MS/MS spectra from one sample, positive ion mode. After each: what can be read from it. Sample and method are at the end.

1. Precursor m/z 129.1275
111.0802 | 260 / 111.0441 | 47 / 104.0091 | 26 / 101.0599 | 54 / 93.0697 | 107 / 85.0648 | 42 C5H9O+ (loss of C3H8) / 84.0891 | 27 / 84.0446 | 241 / 83.0857 | 582 C6H11+ (loss of C2H6O) / 83.0493 | 459 / 74.0605 | 23 / 73.0287 | 37 / 71.0497 | 50 C4H7O+ (loss of C4H10) / 69.0702 | 999 C5H9+ (loss of C3H8O) / 69.0338 | 51 / 67.0549 | 34 / 59.0496 | 36 / 57.0704 | 55 C4H9+ (loss of C4H8O) / 57.0341 | 30 / 55.0547 | 578 C4H7+ (loss of C4H10O) / 55.0185 | 45
Call: Ion C8H17O+, likely [M+H]+ of C8H16O; structure open. RT = 0.5 min.
Structure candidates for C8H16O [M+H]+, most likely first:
1-Octen-3-ol, C=CC(O)CCCCC (0.11)
3,4-dimethylhexanal, CCC(C)C(C)CC=O (0.03)
other (0.86)

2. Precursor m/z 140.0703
140.0703 | 999 C7H10NO2+ precursor / 122.0600 | 909 C7H8NO+ (loss of H2O) / 112.0756 | 260 C6H10NO+ (loss of CO) / 111.0440 | 344 C6H7O2+ (loss of CH3N) / 109.0284 | 124 C6H5O2+ (loss of CH5N) / 99.0552 | 139 / 99.0313 | 231 / 98.0713 | 110 / 97.0648 | 311 C6H9O+ (loss of HNCO) / 95.0855 | 486 / 95.0492 | 378 C6H7O+ (loss of CH3NO) / 94.0651 | 289 C6H8N+ (loss of CH2O2) / 93.0699 | 245 / 83.0492 | 153 C5H7O+ (loss of C2H3NO) / 81.0700 | 266 C6H9+ (loss of CHNO2) / 81.0211 | 686 C4H3NO+• / 79.0544 | 116 C6H7+ (loss of CH3NO2) / 69.9926 | 310 C2NO2+ (loss of C5H10) / 69.0702 | 219 C5H9+ (loss of C2HNO2) / 67.0546 | 261 C5H7+ (loss of C2H3NO2) / 58.0292 | 169 C2H4NO+ (loss of C5H6O) / 55.0547 | 151 C4H7+ (loss of C3H3NO2)
Call: The ion is C7H10NO2+. RT = 0.5 min

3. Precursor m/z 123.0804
123.0806 | 85 C8H11O+ precursor / 100.0244 | 35 / 97.0284 | 34 / 97.0076 | 21 / 95.0854 | 48 C7H11+ (loss of CO) / 95.0491 | 125 C6H7O+ (loss of C2H4) / 88.0232 | 728 / 81.0700 | 80 C6H9+ (loss of C2H2O) / 79.0546 | 25 / 79.0181 | 999 C5H3O+ (loss of C3H8) / 70.0129 | 111 / 67.0546 | 51 C5H7+ (loss of C3H4O) / 56.9653 | 271
Call: Ion C8H11O+, likely [M+H]+ of C8H10O; structure open. RT = 0.6 min

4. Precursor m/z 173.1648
173.1648 | 538 C9H21N2O+ precursor / 156.1383 | 473 C9H18NO+ (loss of NH3) / 150.0142 | 183 / 149.9612 | 55 / 149.9406 | 54 / 148.9769 | 72 / 132.0035 | 36 / 130.9662 | 26 / 128.1432 | 26 / 122.0192 | 113 / 109.1012 | 28 / 103.1230 | 75 C5H15N2+ (loss of C4H6O) / 100.1121 | 44 C6H14N+ (loss of C3H7NO) / 100.0757 | 87 C5H10NO+ (loss of C4H11N) / 90.9033 | 25 / 88.0759 | 21 / 86.0965 | 999 C5H12N+ (loss of C4H9NO) / 71.0494 | 70 C4H7O+ (loss of C5H14N2) / 69.0702 | 26
Call: Ion C9H21N2O+, likely [M+H]+ of C9H20N2O; structure open. Likely class: Carboximidic acids and derivatives. RT = 0.6 min.
Structure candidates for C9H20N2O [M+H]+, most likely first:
N-(5-aminopentyl)-2-methylpropanamide, CC(C)C(=O)NCCCCCN (0.06)
N-(5-aminopentyl)butanamide, CCCC(=O)NCCCCCN (in silico) (0.04)
other (0.90)

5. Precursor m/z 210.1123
210.1123 | 999 C11H16NO3+ precursor / 193.1336 | 18 / 192.0647 | 24 / 177.0544 | 25 / 164.1069 | 113 C10H14NO+ (loss of CH2O2) / 164.0701 | 23 / 146.0601 | 41 C9H8NO+ (loss of C2H8O2) / 123.0804 | 20 / 111.0633 | 19 / 110.0600 | 858 C6H8NO+ (loss of C5H8O2) / 107.0855 | 20 / 101.0597 | 461 C5H9O2+ (loss of C6H7NO) / 99.0440 | 17 / 95.0856 | 19 / 93.0699 | 23 / 84.9597 | 20 / 83.0492 | 102 C5H7O+ (loss of C6H9NO2) / 59.0496 | 43 C3H7O+ (loss of C8H9NO2) / 55.0547 | 211 C4H7+ (loss of C7H9NO3) / 55.0184 | 30
Call: The ion is C11H16NO3+. RT = 0.6 min.
Structure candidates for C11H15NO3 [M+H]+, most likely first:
5-(4-methyl-2-oxo-1-pyridinyl)pentanoic acid, Cc1ccn(CCCCC(=O)O)c(=O)c1 (0.06)
5-(3-methyl-2-oxo-1-pyridinyl)pentanoic acid, Cc1cccn(CCCCC(=O)O)c1=O (0.04)
other (0.90)

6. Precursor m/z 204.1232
204.1242 | 86 C9H18NO4+ precursor / 186.1679 | 155 / 186.1488 | 161 / 186.1126 | 117 C9H16NO3+ (loss of H2O) / 185.1649 | 553 / 169.1415 | 138 / 168.1383 | 481 / 160.0755 | 117 / 158.1176 | 999 C8H16NO2+ (loss of CH2O2) / 140.1069 | 605 C8H14NO+ (loss of CH2O2 + H2O) / 132.1019 | 255 C6H14NO2+ (loss of C3H4O2) / 123.0803 | 90 C8H11O+ (loss of CH7NO3) / 102.0914 | 542 C5H12NO+ (loss of C4H6O3) / 101.1073 | 98 / 100.0756 | 87 C5H10NO+ (loss of C4H8O3) / 97.1011 | 124 C7H13+ (loss of C2H5NO4) / 95.0855 | 174 C7H11+ (loss of C2H7NO4) / 86.0965 | 393 C5H12N+ (loss of C4H6O4) / 85.0649 | 113 C5H9O+ (loss of C4H9NO3) / 84.0809 | 726 C5H10N+ (loss of C4H8O4) / 58.0656 | 162 C3H8N+ (loss of C6H10O4) / 57.0703 | 85 C4H9+ (loss of C5H9NO4)
Call: The ion is C9H18NO4+. Likely class: Carboxylic acids and derivatives. RT = 0.6 min

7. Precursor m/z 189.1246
189.1261 | 42 / 153.0908 | 32 / 144.1022 | 42 C7H14NO2+ (loss of CH3NO) / 143.1180 | 715 C7H15N2O+ (loss of CH2O2) / 132.1019 | 491 C6H14NO2+ (loss of C2H3NO) / 126.0912 | 49 C7H12NO+ (loss of CH5NO2) / 125.0962 | 244 / 121.9660 | 28 / 107.0856 | 67 / 101.0598 | 31 / 100.0759 | 33 / 97.1013 | 249 C7H13+ (loss of CH4N2O3) / 88.9527 | 48 / 86.0965 | 999 C5H12N+ (loss of C3H5NO3) / 83.0854 | 73 C6H11+ (loss of C2H6N2O3) / 75.0556 | 208 C2H7N2O+ (loss of C6H10O2) / 69.0702 | 46 C5H9+ (loss of C3H8N2O3) / 67.0546 | 30 / 55.0547 | 84 C4H7+ (loss of C4H10N2O3)
Call: Ion C8H17N2O3+, likely [M+H]+ of C8H16N2O3; structure open. RT = 0.6 min.
Structure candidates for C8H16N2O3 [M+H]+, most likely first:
Gly-Ile, CCC(C)C(NC(=O)CN)C(=O)O (0.15)
Gly-Leu, CC(C)CC(NC(=O)CN)C(=O)O (0.12)
other (0.73)

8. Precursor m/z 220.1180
220.1180 | 365 C9H18NO5+ precursor / 202.1073 | 330 C9H16NO4+ (loss of H2O) / 184.0969 | 239 C9H14NO3+ (loss of 2 H2O) / 174.1125 | 30 C8H16NO3+ (loss of CH2O2) / 166.0863 | 31 C9H12NO2+ (loss of 3 H2O) / 142.0863 | 67 C7H12NO2+ (loss of C2H6O3) / 132.1019 | 50 / 124.0757 | 110 C7H10NO+ (loss of C2H8O4) / 116.0342 | 163 C4H6NO3+ from *C(=O)NCCC(=O)O / 103.0754 | 70 C5H11O2+ from *C(O)C(C)(C)CO / 98.0237 | 62 C4H4NO2+ (loss of C5H14O3) / 95.0492 | 35 C6H7O+ (loss of C3H11NO4) / 90.9766 | 24 / 90.0550 | 999 C3H8NO2+ (loss of C6H10O3) / 87.0805 | 24 C5H11O+ (loss of C4H7NO4) / 86.0965 | 50 C5H12N+ (loss of C4H6O5) / 85.0649 | 69 C5H9O+ (loss of C4H9NO4) / 72.0447 | 84 C3H6NO+ (loss of C6H12O4) / 69.0702 | 33 C5H9+ (loss of C4H9NO5) / 60.0449 | 55 / 59.0497 | 27 C3H7O+ (loss of C6H11NO4) / 57.0703 | 31 C4H9+ (loss of C5H9NO5)
Call: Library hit: pantothenic acid; C9H17NO5; [M+H]+; CC(C)(CO)C(O)C(=O)NCCC(=O)O. Compound class: Organic oxygen compounds > Organooxygen compounds. RT = 0.6 min

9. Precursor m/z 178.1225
178.1226 | 999 C11H16NO+ precursor / 172.9523 | 21 / 161.0600 | 11 / 160.0760 | 29 / 155.9747 | 10 / 149.9851 | 11 / 147.0439 | 22 / 146.9612 | 18 / 133.1011 | 9 / 131.9740 | 16 / 128.9507 | 17 / 120.0526 | 10 / 119.0492 | 430 C8H7O+ (loss of C3H9N) / 113.9636 | 11 / 97.0647 | 10 / 91.0542 | 106 C7H7+ (loss of C4H9NO) / 88.0216 | 14 / 59.0735 | 16 / 58.0656 | 177 C3H8N+ (loss of C8H8O)
Call: The ion is C11H16NO+. Possibly formed in the source. RT = 0.7 min

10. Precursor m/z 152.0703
152.0706 | 999 C8H10NO2+ precursor / 146.0600 | 25 / 134.0599 | 35 C8H8NO+ (loss of H2O) / 129.9790 | 24 / 128.0193 | 43 / 125.0597 | 117 C7H9O2+ (loss of HCN) / 123.0800 | 35 / 111.9681 | 45 / 111.0637 | 28 / 111.0440 | 196 C6H7O2+ (loss of C2H3N) / 110.0600 | 843 C6H8NO+ (loss of C2H2O) / 107.0856 | 51 / 105.0698 | 25 / 100.0245 | 28 / 95.0855 | 24 / 95.0492 | 35 C6H7O+ (loss of C2H3NO) / 93.0698 | 46 C7H9+ (loss of CHNO2) / 93.0334 | 31 / 81.0700 | 32 / 79.0542 | 32 / 65.0389 | 30 / 56.9653 | 90
Call: Ion C8H10NO2+, likely [M+H]+ of C8H9NO2; structure open. RT = 0.7 min.
Structure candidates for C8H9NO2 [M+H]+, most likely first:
Acetaminophen, CC(=O)Nc1ccc(O)cc1 (0.22)
2-Acetamidophenol, CC(=O)Nc1ccccc1O (0.14)
3-Acetamidophenol, CC(=O)Nc1cccc(O)c1 (0.08)
other (0.56)

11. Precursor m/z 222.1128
222.1130 | 999 C12H16NO3+ precursor / 204.0767 | 248 / 199.9960 | 82 / 186.0900 | 36 / 178.1228 | 445 C11H16NO+ (loss of CO2) / 176.9802 | 28 / 176.0708 | 69 C10H10NO2+ (loss of C2H6O) / 163.0395 | 153 C9H7O3+ (loss of C3H9N) / 146.0635 | 73 / 135.0440 | 123 C8H7O2+ (loss of C4H9NO) / 134.0600 | 528 C8H8NO+ (loss of C4H8O2) / 133.0647 | 30 C9H9O+ (loss of C3H7NO2) / 122.0966 | 37 C8H12N+ (loss of C4H4O3) / 119.0491 | 538 C8H7O+ (loss of C4H9NO2) / 107.0492 | 27 C7H7O+ (loss of C5H9NO2) / 101.0598 | 70 C5H9O2+ (loss of C7H7NO) / 95.0491 | 30 C6H7O+ (loss of C6H9NO2) / 91.0541 | 136 C7H7+ (loss of C5H9NO3) / 69.0703 | 27 C5H9+ (loss of C7H7NO3) / 59.0735 | 31 / 58.0656 | 485 C3H8N+ (loss of C9H8O3) / 55.0548 | 28 C4H7+ (loss of C8H9NO3)
Call: The ion is C12H16NO3+. RT = 0.9 min

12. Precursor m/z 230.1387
230.1388 | 999 C11H20NO4+ precursor / 185.1365 | 28 / 184.1333 | 878 C10H18NO2+ (loss of CH2O2) / 166.1229 | 190 C10H16NO+ (loss of CH2O2 + H2O) / 130.1229 | 35 C7H16NO+ (loss of C4H4O3) / 116.0707 | 113 C5H10NO2+ (loss of C6H10O2) / 86.0966 | 263 C5H12N+ (loss of C6H8O4) / 72.0811 | 86 C4H10N+ (loss of C7H10O4)
Call: Ion C11H20NO4+, likely [M+H]+ of C11H19NO4; structure open. Likely class: Carboxylic acids and derivatives. RT = 1.0 min

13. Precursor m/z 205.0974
189.0738 | 26 / 188.0707 | 999 C11H10NO2+ (loss of NH3) / 181.9510 | 20 / 170.0602 | 42 C11H8NO+ (loss of H2O + NH3) / 163.9403 | 20 / 159.0918 | 66 C10H11N2+ (loss of CH2O2) / 146.0602 | 765 C9H8NO+ (loss of C2H5NO) / 144.0808 | 116 C10H10N+ (loss of CH3NO2) / 132.0808 | 55 C9H10N+ (loss of C2H3NO2) / 118.0651 | 76 C8H8N+ (loss of C3H5NO2)
Call: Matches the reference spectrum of Tryptophan. Formula C11H12N2O2, ion [M+H]+, structure NC(Cc1c[nH]c2ccccc12)C(=O)O. Alternative with the same formula: O=C(O)CNCc1c[nH]c2ccccc12. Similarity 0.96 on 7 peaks. RT = 1.0 min

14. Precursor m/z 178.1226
178.1227 | 999 C11H16NO+ precursor / 172.9524 | 19 / 146.9612 | 11 / 136.0734 | 14 / 131.9744 | 12 / 119.0492 | 484 C8H7O+ (loss of C3H9N) / 91.0543 | 123 C7H7+ (loss of C4H9NO) / 59.0734 | 15 / 58.0656 | 198 C3H8N+ (loss of C8H8O)
Call: The ion is C11H16NO+. Likely class: Benzene and substituted derivatives. RT = 1.1 min.
Structure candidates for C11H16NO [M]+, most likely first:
(3-formylphenyl)methyl-trimethylazanium, C[N+](C)(C)Cc1cccc(C=O)c1 (0.31)
(2-formylphenyl)methyl-trimethylazanium, C[N+](C)(C)Cc1ccccc1C=O (0.27)
trimethyl(phenacyl)azanium, C[N+](C)(C)CC(=O)c1ccccc1 (0.16)
(4-formylphenyl)methyl-trimethylazanium, C[N+](C)(C)Cc1ccc(C=O)cc1 (0.04)
other (0.22)

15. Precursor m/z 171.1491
171.1492 | 999 C9H19N2O+ precursor / 148.9771 | 563 / 148.0182 | 106 / 139.0389 | 101 / 130.9663 | 267 / 125.9610 | 126 / 125.0961 | 142 C8H13O+ (loss of CH6N2) / 111.0441 | 92 / 107.9501 | 96 / 107.0854 | 133 C8H11+ (loss of CH8N2O) / 106.9629 | 96 / 97.1013 | 211 C7H13+ (loss of C2H6N2O) / 97.0077 | 74 / 89.9398 | 80 / 89.0710 | 814 C3H9N2O+ (loss of C6H10) / 88.9527 | 329 / 84.9599 | 145 / 83.0856 | 327 C6H11+ (loss of C3H8N2O) / 79.0544 | 99 C6H7+ (loss of C3H12N2O) / 72.0447 | 489 C3H6NO+ (loss of C6H13N) / 69.0703 | 92 C5H9+ (loss of C4H10N2O) / 55.0548 | 280 C4H7+ (loss of C5H12N2O)
Call: The ion is C9H19N2O+. RT = 1.2 min.
Structure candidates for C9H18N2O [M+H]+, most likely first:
3-Cyclohexyl-1,1-dimethylurea, CN(C)C(=O)NC1CCCCC1 (0.36)
other (0.64)

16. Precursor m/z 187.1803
187.1803 | 597 C10H23N2O+ precursor / 181.9505 | 128 / 170.1540 | 393 C10H20NO+ (loss of NH3) / 163.9402 | 145 / 151.0757 | 87 / 146.9615 | 74 / 146.0598 | 61 / 141.0914 | 76 / 128.9507 | 103 / 123.9454 | 111 / 123.1169 | 51 C9H15+ (loss of CH8N2O) / 123.0804 | 350 / 105.9349 | 87 / 103.1230 | 103 C5H15N2+ (loss of C5H8O) / 95.0857 | 129 C7H11+ (loss of C3H12N2O) / 90.9479 | 78 / 88.0217 | 149 / 86.0965 | 999 C5H12N+ (loss of C5H11NO) / 85.0649 | 127 C5H9O+ (loss of C5H14N2) / 81.0701 | 129 C6H9+ (loss of C4H14N2O) / 57.0704 | 74 C4H9+ (loss of C6H14N2O) / 55.9349 | 114
Call: Ion C10H23N2O+, likely [M+H]+ of C10H22N2O; structure open. RT = 1.2 min

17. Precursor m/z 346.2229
346.2224 | 377 C17H32NO6+ precursor / 145.0493 | 27 / 123.1167 | 146 C9H15+ / 102.0914 | 999 C5H12NO+ / 84.0808 | 69 C5H10N+ / 81.0700 | 24 / 62.0604 | 40
Call: Ion C17H32NO6+, likely [M+H]+ of C17H31NO6; structure open. RT = 1.2 min.
Structure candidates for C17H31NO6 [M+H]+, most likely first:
CC1(C)CC(OC(=O)CCC(=O)OCCO)CC(C)(C)N1CCO (in silico) (0.16)
CC1(C)CC(OCCOC(=O)CCC(=O)O)CC(C)(C)N1CCO (in silico) (0.05)
other (0.79)

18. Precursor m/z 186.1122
181.9511 | 225 / 170.1540 | 416 / 169.0860 | 140 C9H13O3+ (loss of NH3) / 163.9404 | 411 / 151.0751 | 241 C9H11O2+ (loss of H2O + NH3) / 146.9615 | 198 / 141.0910 | 237 C8H13O2+ (loss of CH3NO) / 136.9530 | 106 / 128.9508 | 263 / 123.9454 | 288 / 123.0804 | 885 C8H11O+ (loss of CH5NO2) / 119.9753 | 113 / 105.9349 | 222 / 95.0855 | 360 C7H11+ (loss of C2H5NO3) / 90.9477 | 243 / 88.0216 | 383 / 86.0965 | 999 / 85.0649 | 129 C5H9O+ (loss of C4H7NO2) / 84.9599 | 194 / 83.0858 | 127 C6H11+ (loss of C3H5NO3) / 81.0700 | 334 C6H9+ (loss of C3H7NO3) / 55.9349 | 358
Call: The ion is C9H16NO3+. RT = 1.3 min

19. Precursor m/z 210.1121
210.1123 | 999 C11H16NO3+ precursor / 192.1007 | 84 / 186.9642 | 195 / 177.0548 | 140 / 151.1118 | 45 C10H15O+ (loss of CHNO2) / 149.0601 | 56 C9H9O2+ (loss of C2H7NO) / 135.1167 | 52 C10H15+ (loss of CHNO3) / 133.1011 | 56 C10H13+ (loss of CH3NO3) / 123.0802 | 102 C8H11O+ (loss of C3H5NO2) / 121.1011 | 58 C9H13+ (loss of C2H3NO3) / 121.0650 | 58 C8H9O+ (loss of C3H7NO2) / 119.0855 | 47 C9H11+ (loss of C2H5NO3) / 109.0648 | 60 C7H9O+ (loss of C4H7NO2) / 107.0855 | 51 C8H11+ (loss of C3H5NO3) / 99.0440 | 110 C5H7O2+ (loss of C6H9NO) / 96.0444 | 629 C5H6NO+ (loss of C6H10O2) / 95.0856 | 51 C7H11+ (loss of C4H5NO3) / 87.0442 | 55 C4H7O2+ (loss of C7H9NO) / 84.9599 | 169 / 79.0543 | 51 C6H7+ (loss of C5H9NO3) / 69.0703 | 123 C5H9+ (loss of C6H7NO3) / 55.0184 | 118 C3H3O+ (loss of C8H13NO2)
Call: The ion is C11H16NO3+. RT = 1.4 min

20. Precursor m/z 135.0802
135.0804 | 674 C9H11O+ precursor / 107.0856 | 999 C8H11+ (loss of CO) / 107.0489 | 90 C7H7O+ (loss of C2H4) / 106.0651 | 78 / 105.0698 | 210 C8H9+ (loss of CH2O) / 97.9919 | 90 / 97.0079 | 118 / 93.0699 | 292 C7H9+ (loss of C2H2O) / 91.0542 | 378 C7H7+ (loss of C2H4O) / 84.9599 | 467 / 79.0544 | 494 C6H7+ (loss of C3H4O) / 73.0652 | 426 / 73.0280 | 61 / 67.0546 | 130 C5H7+ (loss of C4H4O) / 59.0497 | 62 C3H7O+ (loss of C6H4) / 56.9653 | 906 / 55.0184 | 70 C3H3O+ (loss of C6H8)
Call: The ion is C9H11O+. RT = 1.6 min

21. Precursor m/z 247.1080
247.1094 | 138 C13H15N2O3+ precursor / 230.0815 | 245 C13H12NO3+ (loss of NH3) / 230.0481 | 66 / 229.0969 | 120 C13H13N2O2+ (loss of H2O) / 228.1957 | 60 / 212.0710 | 50 C13H10NO2+ (loss of H2O + NH3) / 202.0864 | 63 C12H12NO2+ (loss of CH3NO) / 188.0706 | 171 C11H10NO2+ (loss of C2H5NO) / 184.0760 | 102 C12H10NO+ (loss of CH5NO2) / 174.0914 | 239 C11H12NO+ (loss of C2H3NO2) / 170.0600 | 107 C11H8NO+ (loss of C2H7NO2) / 168.0807 | 45 C12H10N+ (loss of CH5NO3) / 160.0757 | 41 C10H10NO+ (loss of C3H5NO2) / 156.0809 | 999 C11H10N+ (loss of C2H5NO3) / 146.0599 | 72 C9H8NO+ (loss of C4H7NO2) / 144.0808 | 101 C10H10N+ (loss of C3H5NO3) / 132.0806 | 64 C9H10N+ (loss of C4H5NO3) / 130.0657 | 75 C9H8N+ (loss of C4H7NO3) / 124.0869 | 114 / 88.0758 | 39 / 87.0998 | 51 / 86.0965 | 106
Call: Ion C13H15N2O3+, likely [M+H]+ of C13H14N2O3; structure open. RT = 1.6 min.
Structure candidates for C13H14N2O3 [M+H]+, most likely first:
O=C(O)C1Cc2c([nH]c3ccccc23)C(CO)N1 (0.43)
2-amino-5-(1H-indol-3-yl)-4-oxopentanoic acid, NC(CC(=O)Cc1c[nH]c2ccccc12)C(=O)O (0.04)
other (0.53)

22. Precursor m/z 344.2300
328.0394 | 27 / 327.2021 | 306 C14H31O8+ (loss of NH3) / 327.1198 | 52 / 307.1652 | 34 / 283.1750 | 32 / 198.1117 | 36 / 186.1237 | 62 / 180.0878 | 29 / 177.1127 | 114 C8H17O4+ from *CCOCCOCCOCCO / 136.0756 | 27 / 133.0861 | 642 C6H13O3+ from *CCOCCOCCO / 130.0855 | 36 / 129.1016 | 38 / 116.0706 | 114 / 101.0599 | 54 C5H9O2+ / 89.0598 | 999 C4H9O2+ from *CCOCCO / 87.0442 | 47 C4H7O2+ / 86.0965 | 125 / 84.0811 | 134 / 74.0970 | 29 / 72.0812 | 56 / 70.0655 | 164
Call: Best structure, with high confidence: heptaethylene glycol, OCCOCCOCCOCCOCCOCCOCCO (C14H30O8, [M+NH4]+). Likely class: Organooxygen compounds. RT = 1.7 min.
Structure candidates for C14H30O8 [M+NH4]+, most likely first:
heptaethylene glycol, OCCOCCOCCOCCOCCOCCOCCO (0.92)
other (0.08)

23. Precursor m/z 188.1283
170.1176 | 458 C9H16NO2+ (loss of H2O) / 156.1020 | 412 C8H14NO2+ (loss of CH4O) / 151.0753 | 83 / 140.1069 | 99 C8H14NO+ (loss of CH4O2) / 138.0913 | 999 C8H12NO+ (loss of CH6O2) / 129.0702 | 93 / 125.0960 | 111 C8H13O+ (loss of CH5NO2) / 123.0803 | 193 C8H11O+ (loss of CH7NO2) / 110.0964 | 479 C7H12N+ (loss of C2H6O3) / 110.0602 | 133 C6H8NO+ (loss of C3H10O2) / 97.1012 | 141 C7H13+ (loss of C2H5NO3) / 96.0442 | 59 C5H6NO+ (loss of C4H12O2) / 95.0855 | 196 C7H11+ (loss of C2H7NO3) / 88.9525 | 54 / 88.0216 | 106 / 86.0964 | 70 C5H12N+ (loss of C4H6O3) / 84.9599 | 62 / 83.0857 | 104 C6H11+ (loss of C3H7NO3) / 81.0700 | 95 C6H9+ (loss of C3H9NO3) / 79.0544 | 56 C6H7+ (loss of C3H11NO3) / 69.0702 | 67 C5H9+ (loss of C4H9NO3) / 55.0548 | 73 C4H7+ (loss of C5H11NO3)
Call: Ion C9H18NO3+, likely [M+H]+ of C9H17NO3; structure open. RT = 1.9 min

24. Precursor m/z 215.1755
215.1756 | 221 C11H23N2O2+ precursor / 173.1651 | 104 C9H21N2O+ (loss of C2H2O) / 156.1385 | 123 C9H18NO+ (loss of C2H5NO) / 145.1336 | 999 C7H17N2O+ (loss of C4H6O) / 128.1070 | 479 C7H14NO+ (loss of C4H9NO) / 95.0856 | 38 / 86.0965 | 438 C5H12N+ (loss of C6H11NO2) / 72.0447 | 49 C3H6NO+ (loss of C8H17NO) / 71.0495 | 39 C4H7O+ (loss of C7H16N2O)
Call: Level 3: related to the [M+H]+ ion of a known compound, CCC(=O)NCCCCCNC(C)=O, with +CH2 (+14.0157 Da). (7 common, 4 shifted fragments) So [M+H]+ of C11H22N2O2. Reads as one more CH2 (methylated form or homolog). The formula is firmer than the structure. RT = 1.9 min

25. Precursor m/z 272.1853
272.1855 | 999 C14H26NO4+ precursor / 248.9004 | 23 / 192.9111 | 35 / 140.1433 | 100 C9H18N+ (loss of C5H8O4) / 123.1168 | 295 C9H15+ (loss of C5H11NO4) / 115.0389 | 62 C5H7O3+ (loss of C9H19NO) / 95.0856 | 24 / 86.0965 | 24 / 84.9598 | 28 / 84.0809 | 118 C5H10N+ (loss of C9H16O4) / 81.0701 | 87 C6H9+ (loss of C8H17NO4) / 67.0546 | 25 / 58.0656 | 897 C3H8N+
Call: Ion C14H26NO4+, likely [M+H]+ of C14H25NO4; structure open. Likely class: Fatty Acyls. RT = 1.9 min.
Structure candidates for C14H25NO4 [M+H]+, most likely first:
COC(=O)CCC(=O)OC1CC(C)(C)NC(C)(C)C1 (0.25)
CC1(C)CC(OC(=O)CCCC(=O)O)CC(C)(C)N1 (0.23)
CC(CC(=O)OC1CC(C)(C)NC(C)(C)C1)C(=O)O (0.04)
other (0.48)

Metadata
MS platform: Q Exactive
Study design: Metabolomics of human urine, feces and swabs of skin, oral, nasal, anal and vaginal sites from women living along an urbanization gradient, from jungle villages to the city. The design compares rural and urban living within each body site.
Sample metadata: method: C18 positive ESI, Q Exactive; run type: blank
Data set: Amerindians UrbanizationGradient
